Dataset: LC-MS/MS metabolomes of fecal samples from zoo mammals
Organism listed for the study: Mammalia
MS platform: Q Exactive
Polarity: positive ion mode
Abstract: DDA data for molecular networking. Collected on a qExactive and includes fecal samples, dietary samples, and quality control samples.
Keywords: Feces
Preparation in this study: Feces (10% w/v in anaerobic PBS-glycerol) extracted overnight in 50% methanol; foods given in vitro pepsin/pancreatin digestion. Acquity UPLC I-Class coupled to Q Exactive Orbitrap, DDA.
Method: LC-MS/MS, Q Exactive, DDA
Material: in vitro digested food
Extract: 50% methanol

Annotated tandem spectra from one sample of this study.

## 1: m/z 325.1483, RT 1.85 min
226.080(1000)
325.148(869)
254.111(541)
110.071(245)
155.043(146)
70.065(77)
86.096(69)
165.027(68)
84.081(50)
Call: Likely formula C12H22N4O5 ([M+Na]+, ion C12H22N4NaO5+). Estimated probability 0.94.
Peak assignments: 325.148: C12H22N4NaO5+ precursor | 254.111: C9H17N3NaO4+ (C3H5NO lost) | 226.080: C7H13N3NaO4+ (C5H9NO lost) | 165.027: C5H6N2NaO3+ | 155.043: C4H8N2NaO3+ | 110.071: C5H8N3+ | 86.096: C5H12N+ | 84.081: C5H10N+ | 70.065: C4H8N+

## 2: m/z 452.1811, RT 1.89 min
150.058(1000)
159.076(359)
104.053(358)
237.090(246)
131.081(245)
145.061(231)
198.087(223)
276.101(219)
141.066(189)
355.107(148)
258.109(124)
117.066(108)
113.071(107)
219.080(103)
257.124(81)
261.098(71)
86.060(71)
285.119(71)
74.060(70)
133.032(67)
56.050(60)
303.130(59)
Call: Likely formula C16H29N5O8S ([M+H]+, ion C16H30N5O8S+). Likely class: Polypeptides. Estimated probability 0.99.
Peak assignments: 355.107: C14H19N4O5S+ (C2H11NO3 lost) | 303.130: C11H19N4O6+ | 285.119: C11H17N4O5+ | 276.101: C10H18N3O4S+ | 257.124: C10H17N4O4+ | 198.087: C8H12N3O3+ | 159.076: C6H11N2O3+ | 150.058: C5H12NO2S+ | 145.061: C5H9N2O3+ | 141.066: C6H9N2O2+ | 133.032: C5H9O2S+ | 131.081: C5H11N2O2+ | 117.066: C4H9N2O2+ | 113.071: C5H9N2O+ | 104.053: C4H10NS+ | 86.060: C4H8NO+ | 74.060: C3H8NO+ | 56.050: C3H6N+

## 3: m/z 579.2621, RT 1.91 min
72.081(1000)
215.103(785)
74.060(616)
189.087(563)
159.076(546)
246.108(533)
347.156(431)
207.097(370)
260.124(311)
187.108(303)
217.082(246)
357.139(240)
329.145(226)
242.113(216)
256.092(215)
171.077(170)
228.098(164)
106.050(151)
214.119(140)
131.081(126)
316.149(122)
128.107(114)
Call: Likely formula C22H38N6O12 ([M+H]+, ion C22H39N6O12+). Likely class: Carboxylic acids and derivatives. Estimated probability 0.93.
Peak assignments: 347.156: C13H23N4O7+ | 316.149: C13H22N3O6+ | 260.124: C10H18N3O5+ | 256.092: C10H14N3O5+ | 246.108: C9H16N3O5+ | 242.113: C10H16N3O4+ | 228.098: C9H14N3O4+ | 217.082: C8H13N2O5+ | 215.103: C9H15N2O4+ | 214.119: C9H16N3O3+ | 207.097: C7H15N2O5+ | 189.087: C7H13N2O4+ | 187.108: C8H15N2O3+ | 171.077: C7H11N2O3+ | 159.076: C6H11N2O3+ | 131.081: C5H11N2O2+ | 128.107: C7H14NO+ | 106.050: C3H8NO3+ | 74.060: C3H8NO+ | 72.081: C4H10N+

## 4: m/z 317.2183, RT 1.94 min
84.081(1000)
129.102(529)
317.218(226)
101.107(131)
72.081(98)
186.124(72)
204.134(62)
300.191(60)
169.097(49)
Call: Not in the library, but it fragments like H-Lys-Leu-OH (CC(C)CC(NC(=O)C(N)CCCCN)C(=O)O) offset by +57.0215 = +C2H3NO. So [M+H]+ of C14H28N4O4. The link is tentative.
Peak assignments: 317.218: C14H29N4O4+ precursor | 300.191: C14H26N3O4+ (NH3 lost) | 204.134: C8H18N3O3+ | 186.124: C8H16N3O2+ | 129.102: C6H13N2O+ | 101.107: C5H13N2+ | 84.081: C5H10N+

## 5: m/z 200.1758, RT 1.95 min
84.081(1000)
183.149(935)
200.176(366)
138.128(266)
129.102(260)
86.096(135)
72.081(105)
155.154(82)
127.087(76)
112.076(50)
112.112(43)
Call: Ion formula C10H22N3O+; adduct and structure open. Likely class: Carboxylic acids and derivatives. Estimated probability 0.96.
Peak assignments: 200.176: C10H22N3O+ precursor | 183.149: C10H19N2O+ (NH3 lost) | 155.154: C9H19N2+ (CH3NO lost) | 138.128: C9H16N+ (CH6N2O lost) | 129.102: C6H13N2O+ (C4H9N lost) | 127.087: C6H11N2O+ (C4H11N lost) | 112.112: C7H14N+ (C3H8N2O lost) | 112.076: C6H10NO+ (C4H12N2 lost) | 86.096: C5H12N+ | 84.081: C5H10N+ | 72.081: C4H10N+

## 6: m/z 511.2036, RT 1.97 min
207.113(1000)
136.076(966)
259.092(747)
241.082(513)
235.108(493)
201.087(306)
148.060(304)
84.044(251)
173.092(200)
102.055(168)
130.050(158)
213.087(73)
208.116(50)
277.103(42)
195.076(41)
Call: Ion formula C22H31N4O10+; adduct and structure open. Likely class: Polypeptides. Estimated probability 1.00.
Peak assignments: 277.103: C10H17N2O7+ | 259.092: C10H15N2O6+ | 241.082: C10H13N2O5+ | 235.108: C12H15N2O3+ | 213.087: C9H13N2O4+ | 207.113: C11H15N2O2+ | 201.087: C8H13N2O4+ | 195.076: C9H11N2O3+ | 173.092: C7H13N2O3+ | 148.060: C5H10NO4+ | 136.076: C8H10NO+ | 130.050: C5H8NO3+ | 102.055: C4H8NO2+ | 84.044: C4H6NO+

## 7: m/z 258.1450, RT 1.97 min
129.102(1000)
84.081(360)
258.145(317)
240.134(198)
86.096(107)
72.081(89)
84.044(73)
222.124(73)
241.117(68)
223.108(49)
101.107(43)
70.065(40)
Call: Ion formula C11H20N3O4+; adduct and structure open. Likely class: Carboxylic acids and derivatives. Estimated probability 1.00.
Peak assignments: 258.145: C11H20N3O4+ precursor | 241.117: C11H17N2O4+ (NH3 lost) | 240.134: C11H18N3O3+ (H2O lost) | 223.108: C11H15N2O3+ (H2O + NH3 lost) | 222.124: C11H16N3O2+ (2 H2O lost) | 129.102: C6H13N2O+ | 101.107: C5H13N2+ | 86.096: C5H12N+ | 84.081: C5H10N+ | 84.044: C4H6NO+ | 72.081: C4H10N+ | 70.065: C4H8N+
Chance of each structure for C11H21N3O5 [M+H-H2O]+: gamma-Glutamyllysine, NCCCCC(NC(=O)CCC(N)C(=O)O)C(=O)O 0.13 | not listed 0.87

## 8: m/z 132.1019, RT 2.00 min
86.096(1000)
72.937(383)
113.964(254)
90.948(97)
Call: Ion formula C6H14NO2+; adduct and structure open. Likely class: Carboxylic acids and derivatives. Possibly formed in the source. Estimated probability 1.00.
Peak assignments: 86.096: C5H12N+ (CH2O2 lost)

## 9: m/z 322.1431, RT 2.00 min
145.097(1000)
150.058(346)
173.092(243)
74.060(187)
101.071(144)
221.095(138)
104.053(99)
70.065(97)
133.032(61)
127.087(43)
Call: Likely formula C12H23N3O5S ([M+H]+, ion C12H24N3O5S+). Likely class: Polypeptides. Estimated probability 0.99.
Peak assignments: 221.095: C8H17N2O3S+ | 173.092: C7H13N2O3+ | 150.058: C5H12NO2S+ | 145.097: C6H13N2O2+ | 133.032: C5H9O2S+ | 127.087: C6H11N2O+ | 104.053: C4H10NS+ | 101.071: C4H9N2O+ | 74.060: C3H8NO+ | 70.065: C4H8N+
Chance of each structure for C12H23N3O5S [M+H]+: Thr-Ala-Met, CSCCC(NC(=O)C(C)NC(=O)C(N)C(C)O)C(=O)O 0.49 | not listed 0.51

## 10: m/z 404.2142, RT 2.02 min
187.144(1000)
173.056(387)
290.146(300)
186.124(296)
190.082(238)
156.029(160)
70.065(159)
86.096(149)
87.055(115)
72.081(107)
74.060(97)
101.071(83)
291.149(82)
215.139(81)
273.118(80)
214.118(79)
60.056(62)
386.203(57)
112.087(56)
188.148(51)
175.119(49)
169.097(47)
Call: Likely formula C16H29N5O7 ([M+H]+, ion C16H30N5O7+). Likely class: Polypeptides. Estimated probability 0.95.
Peak assignments: 386.203: C16H28N5O6+ (H2O lost) | 290.146: C10H20N5O5+ | 215.139: C10H19N2O3+ | 214.118: C9H16N3O3+ | 190.082: C6H12N3O4+ | 187.144: C9H19N2O2+ | 186.124: C8H16N3O2+ | 175.119: C6H15N4O2+ | 173.056: C6H9N2O4+ | 169.097: C8H13N2O2+ | 156.029: C6H6NO4+ | 112.087: C5H10N3+ | 101.071: C4H9N2O+ | 87.055: C3H7N2O+ | 86.096: C5H12N+ | 74.060: C3H8NO+ | 72.081: C4H10N+ | 70.065: C4H8N+
Chance of each structure for C16H29N5O7 [M+H]+: CC(C)CC(NC(=O)C(N)C(C)O)C(=O)NC(CC(N)=O)C(=O)NCC(=O)O (in silico) 0.08 | CCC(C)C(NC(=O)C(N)C(C)O)C(=O)NC(CC(N)=O)C(=O)NCC(=O)O (in silico) 0.04 | not listed 0.88

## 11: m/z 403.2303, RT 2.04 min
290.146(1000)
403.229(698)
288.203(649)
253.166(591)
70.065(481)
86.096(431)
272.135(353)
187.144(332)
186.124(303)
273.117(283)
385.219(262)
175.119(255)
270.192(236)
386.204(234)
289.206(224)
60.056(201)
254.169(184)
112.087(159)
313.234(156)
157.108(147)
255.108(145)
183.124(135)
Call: Likely formula C16H30N6O6 ([M+H]+, ion C16H31N6O6+). Estimated probability 0.78.
Peak assignments: 403.229: C16H31N6O6+ precursor | 386.204: C16H28N5O6+ (NH3 lost) | 385.219: C16H29N6O5+ (H2O lost) | 313.234: C14H29N6O2+ (C2H2O4 lost) | 290.146: C10H20N5O5+ | 288.203: C12H26N5O3+ | 272.135: C10H18N5O4+ | 270.192: C12H24N5O2+ | 255.108: C10H15N4O4+ | 253.166: C12H21N4O2+ | 187.144: C9H19N2O2+ | 186.124: C8H16N3O2+ | 183.124: C8H15N4O+ | 175.119: C6H15N4O2+ | 157.108: C6H13N4O+ | 112.087: C5H10N3+ | 86.096: C5H12N+ | 70.065: C4H8N+
Chance of each structure for C16H30N6O6 [M+H]+: isoleucylaspartylarginine, CCC(C)C(N)C(=O)NC(CC(=O)O)C(=O)NC(CCCN=C(N)N)C(=O)O 0.15 | Ile-Arg-Asp, CCC(C)C(N)C(=O)NC(CCCN=C(N)N)C(=O)NC(CC(=O)O)C(=O)O 0.12 | leucylaspartylarginine, CC(C)CC(N)C(=O)NC(CC(=O)O)C(=O)NC(CCCN=C(N)N)C(=O)O 0.08 | Asp-Arg-Ile, CCC(C)C(NC(=O)C(CCCN=C(N)N)NC(=O)C(N)CC(=O)O)C(=O)O 0.04 | Leu-Arg-Asp, CC(C)CC(N)C(=O)NC(CCCN=C(N)N)C(=O)NC(CC(=O)O)C(=O)O 0.04 | not listed 0.57

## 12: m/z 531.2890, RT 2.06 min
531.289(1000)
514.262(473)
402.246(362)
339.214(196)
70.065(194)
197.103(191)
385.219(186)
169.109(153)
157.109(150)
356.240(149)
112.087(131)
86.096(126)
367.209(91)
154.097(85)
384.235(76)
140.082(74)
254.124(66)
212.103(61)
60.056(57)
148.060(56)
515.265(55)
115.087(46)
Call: Ion formula probably C21H39N8O8+. Estimated probability 0.57.
Peak assignments: 531.289: C21H39N8O8+ precursor | 514.262: C21H36N7O8+ (NH3 lost) | 402.246: C16H32N7O5+ | 385.219: C16H29N6O5+ | 339.214: C15H27N6O3+ | 212.103: C9H14N3O3+ | 197.103: C8H13N4O2+ | 169.109: C7H13N4O+ | 157.109: C6H13N4O+ | 154.097: C7H12N3O+ | 148.060: C5H10NO4+ | 140.082: C6H10N3O+ | 115.087: C5H11N2O+ | 112.087: C5H10N3+ | 86.096: C5H12N+ | 70.065: C4H8N+

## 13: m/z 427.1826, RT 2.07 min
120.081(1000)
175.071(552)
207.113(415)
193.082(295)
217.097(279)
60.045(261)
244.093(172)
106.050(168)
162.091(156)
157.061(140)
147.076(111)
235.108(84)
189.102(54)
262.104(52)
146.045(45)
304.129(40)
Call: Likely formula C18H26N4O8 ([M+H]+, ion C18H27N4O8+). Likely class: Polypeptides. Estimated probability 0.99.
Peak assignments: 304.129: C15H18N3O4+ | 262.104: C9H16N3O6+ | 244.093: C9H14N3O5+ | 235.108: C12H15N2O3+ | 217.097: C12H13N2O2+ | 207.113: C11H15N2O2+ | 193.082: C6H13N2O5+ | 189.102: C11H13N2O+ | 175.071: C6H11N2O4+ | 162.091: C10H12NO+ | 157.061: C6H9N2O3+ | 147.076: C5H11N2O3+ | 146.045: C5H8NO4+ | 120.081: C8H10N+ | 106.050: C3H8NO3+ | 60.045: C2H6NO+
Chance of each structure for C18H26N4O8 [M+H]+: NC(Cc1ccccc1)C(=O)NC(CO)C(=O)NC(CO)C(=O)NC(CO)C(=O)O (in silico) 0.25 | not listed 0.75

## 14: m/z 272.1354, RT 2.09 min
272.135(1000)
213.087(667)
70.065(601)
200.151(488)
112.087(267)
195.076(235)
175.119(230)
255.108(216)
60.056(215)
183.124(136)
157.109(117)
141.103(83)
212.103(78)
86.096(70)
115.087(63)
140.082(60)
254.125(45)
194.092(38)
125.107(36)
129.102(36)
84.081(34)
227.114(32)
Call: Ion formula probably C10H18N5O4+. Likely class: Carboxylic acids and derivatives. Estimated probability 0.68. May be an in-source fragment of 11.
Peak assignments: 272.135: C10H18N5O4+ precursor | 255.108: C10H15N4O4+ (NH3 lost) | 254.125: C10H16N5O3+ (H2O lost) | 227.114: C9H15N4O3+ (CH3NO lost) | 213.087: C9H13N2O4+ (CH5N3 lost) | 212.103: C9H14N3O3+ (CH4N2O lost) | 200.151: C8H18N5O+ (C2O3 lost) | 195.076: C9H11N2O3+ (CH7N3O lost) | 194.092: C9H12N3O2+ (CH6N2O2 lost) | 183.124: C8H15N4O+ (C2H3NO3 lost) | 175.119: C6H15N4O2+ (C4H3NO2 lost) | 157.109: C6H13N4O+ | 141.103: C7H13N2O+ | 140.082: C6H10N3O+ | 129.102: C6H13N2O+ | 125.107: C7H13N2+ | 115.087: C5H11N2O+ | 112.087: C5H10N3+ | 86.096: C5H12N+ | 84.081: C5H10N+ | 70.065: C4H8N+

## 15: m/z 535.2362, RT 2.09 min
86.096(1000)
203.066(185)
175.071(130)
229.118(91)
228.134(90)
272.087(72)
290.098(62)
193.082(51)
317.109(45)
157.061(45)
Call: Likely formula C20H34N6O11 ([M+H]+, ion C20H35N6O11+). Likely class: Polypeptides. Estimated probability 0.96.
Peak assignments: 317.109: C11H17N4O7+ | 290.098: C10H16N3O7+ | 272.087: C10H14N3O6+ | 229.118: C10H17N2O4+ | 228.134: C10H18N3O3+ | 203.066: C7H11N2O5+ | 193.082: C6H13N2O5+ | 175.071: C6H11N2O4+ | 157.061: C6H9N2O3+ | 86.096: C5H12N+

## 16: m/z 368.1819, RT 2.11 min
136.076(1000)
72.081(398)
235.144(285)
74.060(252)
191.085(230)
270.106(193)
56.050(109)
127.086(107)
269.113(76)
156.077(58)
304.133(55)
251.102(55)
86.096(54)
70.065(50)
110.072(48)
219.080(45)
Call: Likely formula C17H25N3O6 ([M+H]+, ion C17H26N3O6+). Likely class: Polypeptides. Estimated probability 0.95.
Peak assignments: 269.113: C12H17N2O5+ (C5H9NO lost) | 251.102: C12H15N2O4+ | 235.144: C13H19N2O2+ | 219.080: C16H11O+ | 191.085: C15H11+ | 156.077: C6H10N3O2+ | 136.076: C8H10NO+ | 127.086: C6H11N2O+ | 110.072: C5H8N3+ | 86.096: C5H12N+ | 74.060: C3H8NO+ | 72.081: C4H10N+ | 70.065: C4H8N+ | 56.050: C3H6N+
Chance of each structure for C17H25N3O6 [M+H]+: Val-Tyr-Ser, CC(C)C(N)C(=O)NC(Cc1ccc(O)cc1)C(=O)NC(CO)C(=O)O 0.30 | not listed 0.70

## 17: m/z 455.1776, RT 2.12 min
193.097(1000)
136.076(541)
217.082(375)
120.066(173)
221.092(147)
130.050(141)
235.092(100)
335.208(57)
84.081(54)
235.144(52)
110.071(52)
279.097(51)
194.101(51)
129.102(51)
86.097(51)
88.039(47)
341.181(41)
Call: Likely formula C19H26N4O9 ([M+H]+, ion C19H27N4O9+). Likely class: Polypeptides. Estimated probability 0.98.
Peak assignments: 341.181: C15H25N4O5+ | 279.097: C13H15N2O5+ | 235.144: C13H19N2O2+ | 235.092: C8H15N2O6+ | 221.092: C11H13N2O3+ | 217.082: C8H13N2O5+ | 193.097: C10H13N2O2+ | 136.076: C8H10NO+ | 130.050: C5H8NO3+ | 129.102: C6H13N2O+ | 120.066: C4H10NO3+ | 110.071: C5H8N3+ | 88.039: C3H6NO2+ | 86.097: C5H12N+ | 84.081: C5H10N+
Chance of each structure for C19H26N4O9 [M+H]+: CC(O)C(NC(=O)C(CC(=O)O)NC(=O)C(Cc1ccc(O)cc1)NC(=O)CN)C(=O)O (in silico) 0.22 | not listed 0.78

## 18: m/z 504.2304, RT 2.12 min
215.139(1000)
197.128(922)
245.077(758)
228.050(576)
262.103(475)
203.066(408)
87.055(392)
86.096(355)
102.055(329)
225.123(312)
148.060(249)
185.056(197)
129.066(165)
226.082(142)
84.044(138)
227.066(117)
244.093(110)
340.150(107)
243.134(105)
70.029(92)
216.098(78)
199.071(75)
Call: Likely formula C20H33N5O10 ([M+H]+, ion C20H34N5O10+). Likely class: Polypeptides. Estimated probability 1.00.
Peak assignments: 340.150: C15H22N3O6+ | 262.103: C9H16N3O6+ | 245.077: C9H13N2O6+ | 244.093: C9H14N3O5+ | 243.134: C11H19N2O4+ | 228.050: C9H10NO6+ | 227.066: C9H11N2O5+ | 226.082: C9H12N3O4+ | 225.123: C11H17N2O3+ | 216.098: C8H14N3O4+ | 215.139: C10H19N2O3+ | 203.066: C7H11N2O5+ | 199.071: C8H11N2O4+ | 197.128: C10H17N2O2+ | 185.056: C7H9N2O4+ | 148.060: C5H10NO4+ | 129.066: C5H9N2O2+ | 102.055: C4H8NO2+ | 87.055: C3H7N2O+ | 86.096: C5H12N+ | 84.044: C4H6NO+ | 70.029: C3H4NO+

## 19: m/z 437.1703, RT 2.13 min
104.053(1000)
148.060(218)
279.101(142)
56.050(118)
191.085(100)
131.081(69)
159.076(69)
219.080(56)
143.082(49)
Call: Likely formula C16H28N4O8S ([M+H]+, ion C16H29N4O8S+). Likely class: Polypeptides. Estimated probability 1.00.
Peak assignments: 279.101: C10H19N2O5S+ | 159.076: C6H11N2O3+ | 148.060: C5H10NO4+ | 143.082: C6H11N2O2+ | 131.081: C5H11N2O2+ | 104.053: C4H10NS+ | 56.050: C3H6N+
Chance of each structure for C16H28N4O8S [M+H]+: CSCCC(NC(=O)C(CO)NC(=O)C(C)N)C(=O)NC(CCC(=O)O)C(=O)O (in silico) 0.17 | not listed 0.83

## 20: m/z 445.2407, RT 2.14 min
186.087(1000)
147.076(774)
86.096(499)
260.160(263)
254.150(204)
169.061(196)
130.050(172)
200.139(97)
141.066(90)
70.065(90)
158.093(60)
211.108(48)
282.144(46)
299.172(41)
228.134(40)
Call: Likely formula C18H32N6O7 ([M+H]+, ion C18H33N6O7+). Likely class: Polypeptides. Estimated probability 0.99.
Peak assignments: 299.172: C13H23N4O4+ | 282.144: C13H20N3O4+ | 260.160: C11H22N3O4+ | 254.150: C12H20N3O3+ | 228.134: C10H18N3O3+ | 211.108: C10H15N2O3+ | 200.139: C9H18N3O2+ | 186.087: C7H12N3O3+ | 169.061: C7H9N2O3+ | 158.093: C6H12N3O2+ | 147.076: C5H11N2O3+ | 141.066: C6H9N2O2+ | 130.050: C5H8NO3+ | 86.096: C5H12N+ | 70.065: C4H8N+

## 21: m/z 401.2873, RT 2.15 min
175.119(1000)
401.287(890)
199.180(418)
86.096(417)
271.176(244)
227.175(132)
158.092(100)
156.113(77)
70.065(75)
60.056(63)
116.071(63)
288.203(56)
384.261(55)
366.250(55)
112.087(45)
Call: isoleucylleucylarginine, CCC(C)C(N)C(=O)NC(CC(C)C)C(=O)NC(CCCN=C(N)N)C(=O)O or a close isomer (C18H36N6O4, [M+H]+). Likely class: Polypeptides. Estimated probability 0.96.
Peak assignments: 401.287: C18H37N6O4+ precursor | 384.261: C18H34N5O4+ (NH3 lost) | 366.250: C18H32N5O3+ (H2O + NH3 lost) | 288.203: C12H26N5O3+ | 271.176: C12H23N4O3+ | 227.175: C12H23N2O2+ | 199.180: C11H23N2O+ | 175.119: C6H15N4O2+ | 158.092: C6H12N3O2+ | 156.113: C7H14N3O+ | 116.071: C5H10NO2+ | 112.087: C5H10N3+ | 86.096: C5H12N+ | 70.065: C4H8N+
Chance of each structure for C18H36N6O4 [M+H]+: leucylleucylarginine, CC(C)CC(N)C(=O)NC(CC(C)C)C(=O)NC(CCCN=C(N)N)C(=O)O 0.30 | isoleucylleucylarginine, CCC(C)C(N)C(=O)NC(CC(C)C)C(=O)NC(CCCN=C(N)N)C(=O)O 0.04 | leucylisoleucylarginine, CCC(C)C(NC(=O)C(N)CC(C)C)C(=O)NC(CCCN=C(N)N)C(=O)O 0.03 | not listed 0.63

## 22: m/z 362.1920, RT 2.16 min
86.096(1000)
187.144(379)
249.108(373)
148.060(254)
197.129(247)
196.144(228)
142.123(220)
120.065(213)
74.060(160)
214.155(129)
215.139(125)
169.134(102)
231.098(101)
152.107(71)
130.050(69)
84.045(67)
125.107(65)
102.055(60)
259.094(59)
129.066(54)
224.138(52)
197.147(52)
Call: Likely formula C15H27N3O7 ([M+H]+, ion C15H28N3O7+). Likely class: Polypeptides. Estimated probability 0.97.
Peak assignments: 249.108: C9H17N2O6+ | 231.098: C9H15N2O5+ | 215.139: C10H19N2O3+ | 214.155: C10H20N3O2+ | 197.129: C10H17N2O2+ | 196.144: C10H18N3O+ | 187.144: C9H19N2O2+ | 169.134: C9H17N2O+ | 152.107: C9H14NO+ | 148.060: C5H10NO4+ | 142.123: C8H16NO+ | 130.050: C5H8NO3+ | 129.066: C5H9N2O2+ | 125.107: C7H13N2+ | 120.065: C4H10NO3+ | 102.055: C4H8NO2+ | 86.096: C5H12N+ | 84.045: C4H6NO+ | 74.060: C3H8NO+
Chance of each structure for C15H27N3O7 [M+H]+: Leu-Thr-Glu, CC(C)CC(N)C(=O)NC(C(=O)NC(CCC(=O)O)C(=O)O)C(C)O 0.12 | Ile-Thr-Glu, CCC(C)C(N)C(=O)NC(C(=O)NC(CCC(=O)O)C(=O)O)C(C)O 0.09 | not listed 0.79

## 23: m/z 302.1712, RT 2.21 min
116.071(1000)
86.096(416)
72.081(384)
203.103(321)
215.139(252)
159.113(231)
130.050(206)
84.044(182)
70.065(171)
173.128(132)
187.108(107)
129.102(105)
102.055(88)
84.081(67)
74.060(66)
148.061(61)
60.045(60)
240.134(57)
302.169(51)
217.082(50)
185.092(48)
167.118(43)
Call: Likely formula C13H23N3O5 ([M+H]+, ion C13H24N3O5+). Estimated probability 1.00.
Peak assignments: 302.169: C13H24N3O5+ precursor | 240.134: C11H18N3O3+ (C2H6O2 lost) | 217.082: C8H13N2O5+ (C5H11N lost) | 215.139: C10H19N2O3+ (C3H5NO2 lost) | 203.103: C8H15N2O4+ (C5H9NO lost) | 187.108: C8H15N2O3+ | 185.092: C8H13N2O3+ | 173.128: C8H17N2O2+ | 167.118: C9H15N2O+ | 159.113: C7H15N2O2+ | 148.061: C5H10NO4+ | 130.050: C5H8NO3+ | 129.102: C6H13N2O+ | 116.071: C5H10NO2+ | 102.055: C4H8NO2+ | 86.096: C5H12N+ | 84.081: C5H10N+ | 84.044: C4H6NO+ | 74.060: C3H8NO+ | 72.081: C4H10N+ | 70.065: C4H8N+ | 60.045: C2H6NO+
Chance of each structure for C13H23N3O5 [M+H]+: Val-Ser-Pro, CC(C)C(N)C(=O)NC(CO)C(=O)N1CCCC1C(=O)O 0.09 | Ser-Val-Pro, CC(C)C(NC(=O)C(N)CO)C(=O)N1CCCC1C(=O)O 0.09 | not listed 0.82

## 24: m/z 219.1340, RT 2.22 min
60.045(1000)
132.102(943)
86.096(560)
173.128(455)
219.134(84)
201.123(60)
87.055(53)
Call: [M+H]+, C9H18N2O4, CC(C)CC(NC(=O)C(N)CO)C(=O)O, Serylleucine [level 2] Isomers are not excluded. (Organic acids and derivatives / Carboxylic acids and derivatives).
Peak assignments: 219.134: C9H19N2O4+ precursor | 201.123: C9H17N2O3+ (H2O lost) | 173.128: C8H17N2O2+ (CH2O2 lost) | 132.102: C6H14NO2+ (C3H5NO2 lost) | 87.055: C3H7N2O+ | 86.096: C5H12N+ | 60.045: C2H6NO+

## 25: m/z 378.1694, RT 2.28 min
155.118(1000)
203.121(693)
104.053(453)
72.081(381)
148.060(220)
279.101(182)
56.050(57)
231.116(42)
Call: Likely formula C15H27N3O6S ([M+H]+, ion C15H28N3O6S+). Estimated probability 1.00.
Peak assignments: 279.101: C10H19N2O5S+ (C5H9NO lost) | 231.116: C10H19N2O2S+ | 203.121: C9H19N2OS+ | 155.118: C8H15N2O+ | 148.060: C5H10NO4+ | 104.053: C4H10NS+ | 72.081: C4H10N+ | 56.050: C3H6N+
Chance of each structure for C15H27N3O6S [M+H]+: Val-Met-Glu, CSCCC(NC(=O)C(N)C(C)C)C(=O)NC(CCC(=O)O)C(=O)O 0.45 | Met-Val-Glu, CSCCC(N)C(=O)NC(C(=O)NC(CCC(=O)O)C(=O)O)C(C)C 0.03 | not listed 0.52
